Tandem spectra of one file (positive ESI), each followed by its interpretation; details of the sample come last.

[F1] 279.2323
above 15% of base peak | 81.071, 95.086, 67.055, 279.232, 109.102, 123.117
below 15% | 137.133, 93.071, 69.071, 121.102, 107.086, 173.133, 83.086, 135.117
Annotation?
Ion formula C18H31O2+; adduct and structure open. Observed at 4.5 min.
Peak formulas, by exact mass: 279.232 = precursor; 137.133 = C10H17+; 135.117 = C10H15+; 123.117 = C9H15+; 121.102 = C9H13+; 109.102 = C8H13+; 107.086 = C8H11+; 95.086 = C7H11+; 93.071 = C7H9+; 83.086 = C6H11+; 81.071 = C6H9+; 69.071 = C5H9+; 67.055 = C5H7+

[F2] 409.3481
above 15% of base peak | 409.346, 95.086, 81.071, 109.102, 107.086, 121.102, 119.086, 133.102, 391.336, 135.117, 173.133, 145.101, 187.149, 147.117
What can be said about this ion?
Ion formula C29H45O+; adduct and structure open. Observed at 4.4 min.
Peak formulas, by exact mass: 409.346 = precursor; 391.336 = C29H43+; 187.149 = C14H19+; 173.133 = C13H17+; 147.117 = C11H15+; 145.101 = C11H13+; 135.117 = C10H15+; 133.102 = C10H13+; 121.102 = C9H13+; 119.086 = C9H11+; 109.102 = C8H13+; 107.086 = C8H11+; 95.086 = C7H11+; 81.071 = C6H9+

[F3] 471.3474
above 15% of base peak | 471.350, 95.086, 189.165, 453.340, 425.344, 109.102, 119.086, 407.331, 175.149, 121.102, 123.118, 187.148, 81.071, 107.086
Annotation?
Ion formula C30H47O4+; adduct and structure open. Class: Prenol lipids. Observed at 4.4 min.
Peak formulas, by exact mass: 471.350 = precursor; 453.340 = C30H45O3+; 425.344 = C29H45O2+; 407.331 = C29H43O+; 189.165 = C14H21+; 187.148 = C14H19+; 175.149 = C13H19+; 123.118 = C9H15+; 121.102 = C9H13+; 119.086 = C9H11+; 109.102 = C8H13+; 107.086 = C8H11+; 95.086 = C7H11+; 81.071 = C6H9+

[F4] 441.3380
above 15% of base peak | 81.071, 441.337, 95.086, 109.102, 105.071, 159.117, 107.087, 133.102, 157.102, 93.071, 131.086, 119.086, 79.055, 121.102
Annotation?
Ion formula C29H45O3+; adduct and structure open. Observed at 4.5 min.
Peak formulas, by exact mass: 441.337 = precursor; 159.117 = C12H15+; 157.102 = C12H13+; 133.102 = C10H13+; 131.086 = C10H11+; 121.102 = C9H13+; 119.086 = C9H11+; 109.102 = C8H13+; 107.087 = C8H11+; 105.071 = C8H9+; 95.086 = C7H11+; 93.071 = C7H9+; 81.071 = C6H9+; 79.055 = C6H7+

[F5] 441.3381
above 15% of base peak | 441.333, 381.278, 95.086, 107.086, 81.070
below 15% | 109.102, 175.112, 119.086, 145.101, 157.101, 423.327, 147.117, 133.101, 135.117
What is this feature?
Level 3: related to the [M+H]+ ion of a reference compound, C=C(C)C1CCC2(COC(C)=O)CCC3(C)C(CCC4C5(C)CCC(=O)C(C)(C)C5CCC43C)C12, with -C3H6 (-42.0470 Da). Formula C29H44O3, [M+H]+. Treat the relationship as a lead only. Observed at 4.4 min.
Peak formulas, by exact mass: 441.333 = precursor; 423.327 = C29H43O2+; 157.101 = C12H13+; 147.117 = C11H15+; 145.101 = C11H13+; 135.117 = C10H15+; 133.101 = C10H13+; 119.086 = C9H11+; 109.102 = C8H13+; 107.086 = C8H11+; 95.086 = C7H11+; 81.070 = C6H9+

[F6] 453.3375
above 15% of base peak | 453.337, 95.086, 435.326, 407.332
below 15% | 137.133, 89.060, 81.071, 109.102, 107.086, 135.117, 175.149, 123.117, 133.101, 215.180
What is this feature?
Ion formula C30H45O3+; adduct and structure open. Observed at 4.5 min.
Peak formulas, by exact mass: 453.337 = precursor; 435.326 = C30H43O2+; 407.332 = C29H43O+; 215.180 = C16H23+; 175.149 = C13H19+; 137.133 = C10H17+; 135.117 = C10H15+; 133.101 = C10H13+; 123.117 = C9H15+; 109.102 = C8H13+; 107.086 = C8H11+; 95.086 = C7H11+; 81.071 = C6H9+

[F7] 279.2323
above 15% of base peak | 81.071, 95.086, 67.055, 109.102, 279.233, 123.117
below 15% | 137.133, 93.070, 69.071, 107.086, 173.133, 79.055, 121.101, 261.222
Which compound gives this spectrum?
Ion formula C18H31O2+; adduct and structure open. Class: Fatty Acyls. Observed at 4.5 min.
Peak formulas, by exact mass: 279.233 = precursor; 261.222 = C18H29O+; 137.133 = C10H17+; 123.117 = C9H15+; 121.101 = C9H13+; 109.102 = C8H13+; 107.086 = C8H11+; 95.086 = C7H11+; 93.070 = C7H9+; 81.071 = C6H9+; 79.055 = C6H7+; 69.071 = C5H9+; 67.055 = C5H7+

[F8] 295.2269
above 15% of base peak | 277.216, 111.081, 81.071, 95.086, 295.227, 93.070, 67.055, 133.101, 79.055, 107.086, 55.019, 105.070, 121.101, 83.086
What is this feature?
Ion formula C18H31O3+; adduct and structure open. Observed at 4.6 min.
Peak formulas, by exact mass: 295.227 = precursor; 277.216 = C18H29O2+; 133.101 = C10H13+; 121.101 = C9H13+; 111.081 = C7H11O+; 107.086 = C8H11+; 105.070 = C8H9+; 95.086 = C7H11+; 93.070 = C7H9+; 83.086 = C6H11+; 81.071 = C6H9+; 79.055 = C6H7+; 67.055 = C5H7+; 55.019 = C3H3O+

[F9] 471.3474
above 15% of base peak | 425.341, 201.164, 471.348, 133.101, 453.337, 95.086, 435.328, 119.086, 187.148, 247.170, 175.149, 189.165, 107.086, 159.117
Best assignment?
Ion formula C30H47O4+; adduct and structure open. Observed at 4.5 min.
Peak formulas, by exact mass: 471.348 = precursor; 453.337 = C30H45O3+; 435.328 = C30H43O2+; 425.341 = C29H45O2+; 247.170 = C16H23O2+; 201.164 = C15H21+; 189.165 = C14H21+; 187.148 = C14H19+; 175.149 = C13H19+; 159.117 = C12H15+; 133.101 = C10H13+; 119.086 = C9H11+; 107.086 = C8H11+; 95.086 = C7H11+

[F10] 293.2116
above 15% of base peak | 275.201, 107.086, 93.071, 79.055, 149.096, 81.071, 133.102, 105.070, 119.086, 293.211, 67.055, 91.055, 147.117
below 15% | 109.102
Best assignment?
Ion formula C18H29O3+; adduct and structure open. Observed at 4.4 min.
Peak formulas, by exact mass: 293.211 = precursor; 275.201 = C18H27O2+; 149.096 = C10H13O+; 147.117 = C11H15+; 133.102 = C10H13+; 119.086 = C9H11+; 109.102 = C8H13+; 107.086 = C8H11+; 105.070 = C8H9+; 93.071 = C7H9+; 91.055 = C7H7+; 81.071 = C6H9+; 79.055 = C6H7+; 67.055 = C5H7+

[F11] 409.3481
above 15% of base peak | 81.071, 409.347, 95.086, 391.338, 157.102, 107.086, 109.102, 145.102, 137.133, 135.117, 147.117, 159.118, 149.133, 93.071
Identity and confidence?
Ion formula C29H45O+; adduct and structure open. Observed at 4.5 min.
Peak formulas, by exact mass: 409.347 = precursor; 391.338 = C29H43+; 159.118 = C12H15+; 157.102 = C12H13+; 149.133 = C11H17+; 147.117 = C11H15+; 145.102 = C11H13+; 137.133 = C10H17+; 135.117 = C10H15+; 109.102 = C8H13+; 107.086 = C8H11+; 95.086 = C7H11+; 93.071 = C7H9+; 81.071 = C6H9+

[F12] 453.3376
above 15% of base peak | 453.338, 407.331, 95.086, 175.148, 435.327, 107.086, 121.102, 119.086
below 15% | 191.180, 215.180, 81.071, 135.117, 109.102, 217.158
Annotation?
Ion formula C30H45O3+; adduct and structure open. Observed at 4.5 min.
Peak formulas, by exact mass: 453.338 = precursor; 435.327 = C30H43O2+; 407.331 = C29H43O+; 217.158 = C15H21O+; 215.180 = C16H23+; 191.180 = C14H23+; 175.148 = C13H19+; 135.117 = C10H15+; 121.102 = C9H13+; 119.086 = C9H11+; 109.102 = C8H13+; 107.086 = C8H11+; 95.086 = C7H11+; 81.071 = C6H9+

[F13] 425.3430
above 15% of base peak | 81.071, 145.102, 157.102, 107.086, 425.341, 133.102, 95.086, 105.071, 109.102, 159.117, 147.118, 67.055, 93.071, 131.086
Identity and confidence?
Ion formula C29H45O2+; adduct and structure open. May be an in-source fragment of F9. Observed at 4.5 min.
Peak formulas, by exact mass: 425.341 = precursor; 159.117 = C12H15+; 157.102 = C12H13+; 147.118 = C11H15+; 145.102 = C11H13+; 133.102 = C10H13+; 131.086 = C10H11+; 109.102 = C8H13+; 107.086 = C8H11+; 105.071 = C8H9+; 95.086 = C7H11+; 93.071 = C7H9+; 81.071 = C6H9+; 67.055 = C5H7+

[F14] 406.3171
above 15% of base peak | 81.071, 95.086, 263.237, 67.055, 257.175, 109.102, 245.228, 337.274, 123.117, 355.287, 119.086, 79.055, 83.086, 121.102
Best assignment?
Ion C21H44NO6+, likely [M+NH4]+ of C21H40O6; structure open. Observed at 4.5 min.
Peak formulas, by exact mass: 263.237 = C18H31O+; 245.228 = C18H29+; 123.117 = C9H15+; 121.102 = C9H13+; 119.086 = C9H11+; 109.102 = C8H13+; 95.086 = C7H11+; 83.086 = C6H11+; 81.071 = C6H9+; 79.055 = C6H7+; 67.055 = C5H7+

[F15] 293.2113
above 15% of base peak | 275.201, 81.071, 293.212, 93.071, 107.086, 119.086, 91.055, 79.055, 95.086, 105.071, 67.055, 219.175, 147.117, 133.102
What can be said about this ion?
Ion formula C18H29O3+; adduct and structure open. Observed at 4.4 min.
Peak formulas, by exact mass: 293.212 = precursor; 275.201 = C18H27O2+; 219.175 = C15H23O+; 147.117 = C11H15+; 133.102 = C10H13+; 119.086 = C9H11+; 107.086 = C8H11+; 105.071 = C8H9+; 95.086 = C7H11+; 93.071 = C7H9+; 91.055 = C7H7+; 81.071 = C6H9+; 79.055 = C6H7+; 67.055 = C5H7+

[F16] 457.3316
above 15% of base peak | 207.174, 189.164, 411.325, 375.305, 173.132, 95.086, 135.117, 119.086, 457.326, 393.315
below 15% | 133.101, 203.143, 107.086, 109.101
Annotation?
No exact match. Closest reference: Hederagenin, CC1(C)CCC2(C(=O)O)CCC3(C)C(=CCC4C5(C)CCC(O)C(C)(CO)C5CCC43C)C2C1 ([M+H]+ 473.3625), shifted by -16.0313 (-CH4). Likely C29H44O4, observed as [M+H]+. Treat the relationship as a lead only. Observed at 4.4 min.
Peak formulas, by exact mass: 411.325 = C28H43O2+; 393.315 = C28H41O+; 375.305 = C28H39+; 207.174 = C14H23O+; 203.143 = C14H19O+; 189.164 = C14H21+; 173.132 = C13H17+; 135.117 = C10H15+; 133.101 = C10H13+; 119.086 = C9H11+; 109.101 = C8H13+; 107.086 = C8H11+; 95.086 = C7H11+

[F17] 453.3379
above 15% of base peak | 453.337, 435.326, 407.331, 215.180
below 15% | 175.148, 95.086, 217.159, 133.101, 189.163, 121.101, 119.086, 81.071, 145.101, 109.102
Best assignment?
Ion formula C30H45O3+; adduct and structure open. Observed at 4.4 min.
Peak formulas, by exact mass: 453.337 = precursor; 435.326 = C30H43O2+; 407.331 = C29H43O+; 217.159 = C15H21O+; 215.180 = C16H23+; 189.163 = C14H21+; 175.148 = C13H19+; 145.101 = C11H13+; 133.101 = C10H13+; 121.101 = C9H13+; 119.086 = C9H11+; 109.102 = C8H13+; 95.086 = C7H11+; 81.071 = C6H9+

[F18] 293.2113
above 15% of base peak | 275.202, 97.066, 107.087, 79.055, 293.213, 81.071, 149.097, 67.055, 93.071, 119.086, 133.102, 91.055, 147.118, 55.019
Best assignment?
Ion C18H29O3+, likely [M+H]+ of C18H28O3; structure open. Observed at 4.4 min.
Peak formulas, by exact mass: 293.213 = precursor; 275.202 = C18H27O2+; 149.097 = C10H13O+; 147.118 = C11H15+; 133.102 = C10H13+; 119.086 = C9H11+; 107.087 = C8H11+; 97.066 = C6H9O+; 93.071 = C7H9+; 91.055 = C7H7+; 81.071 = C6H9+; 79.055 = C6H7+

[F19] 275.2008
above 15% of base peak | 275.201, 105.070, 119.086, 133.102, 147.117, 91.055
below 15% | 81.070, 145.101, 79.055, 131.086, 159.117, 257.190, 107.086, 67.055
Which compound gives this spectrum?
Ion formula C18H27O2+; adduct and structure open. Observed at 4.4 min.
Peak formulas, by exact mass: 275.201 = precursor; 257.190 = C18H25O+; 159.117 = C12H15+; 147.117 = C11H15+; 145.101 = C11H13+; 133.102 = C10H13+; 131.086 = C10H11+; 119.086 = C9H11+; 107.086 = C8H11+; 105.070 = C8H9+; 91.055 = C7H7+; 81.070 = C6H9+; 79.055 = C6H7+; 67.055 = C5H7+

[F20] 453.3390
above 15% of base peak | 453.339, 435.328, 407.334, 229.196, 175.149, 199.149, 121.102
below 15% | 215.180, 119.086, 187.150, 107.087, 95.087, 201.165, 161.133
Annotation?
Ion formula probably C30H45O3+. Observed at 4.4 min.
Peak formulas, by exact mass: 453.339 = precursor; 435.328 = C30H43O2+; 407.334 = C29H43O+; 229.196 = C17H25+; 215.180 = C16H23+; 201.165 = C15H21+; 199.149 = C15H19+; 175.149 = C13H19+; 161.133 = C12H17+; 121.102 = C9H13+; 119.086 = C9H11+; 107.087 = C8H11+; 95.087 = C7H11+

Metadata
Sample origin: Plumeria rubra
Instrument: Q Exactive
Method: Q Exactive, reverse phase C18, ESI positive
Extract: ethyl acetate (100%)
Material: leaves
Title: sdiv ecometabolomics toydataset
